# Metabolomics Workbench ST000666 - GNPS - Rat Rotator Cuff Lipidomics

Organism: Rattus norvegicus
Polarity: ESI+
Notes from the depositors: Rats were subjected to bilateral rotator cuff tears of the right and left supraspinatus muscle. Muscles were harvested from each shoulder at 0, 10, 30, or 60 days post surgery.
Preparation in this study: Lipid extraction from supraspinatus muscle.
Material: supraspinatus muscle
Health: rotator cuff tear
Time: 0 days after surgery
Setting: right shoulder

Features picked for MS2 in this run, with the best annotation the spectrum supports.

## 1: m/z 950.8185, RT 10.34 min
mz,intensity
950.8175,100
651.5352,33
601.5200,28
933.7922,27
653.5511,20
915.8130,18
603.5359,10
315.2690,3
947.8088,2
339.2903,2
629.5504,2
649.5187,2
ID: triacylglycerol; TG 58:7; C61H104O6; [M+NH4]+. Only the total of carbons and double bonds is known.
Assigned peaks: 315.2690: C22H35O+ | 339.2903: C21H39O3+ | 601.5200: C39H69O4+ | 603.5359: C39H71O4+ | 629.5504: C41H73O4+ | 649.5187: C43H69O4+ | 651.5352: C43H71O4+ | 653.5511: C43H73O4+ | 933.7922: C61H105O6+ loss of NH3 | 950.8175: C61H108NO6+ (precursor)

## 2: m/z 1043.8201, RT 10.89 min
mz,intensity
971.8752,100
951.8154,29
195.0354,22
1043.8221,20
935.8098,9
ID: No confident match or formula.
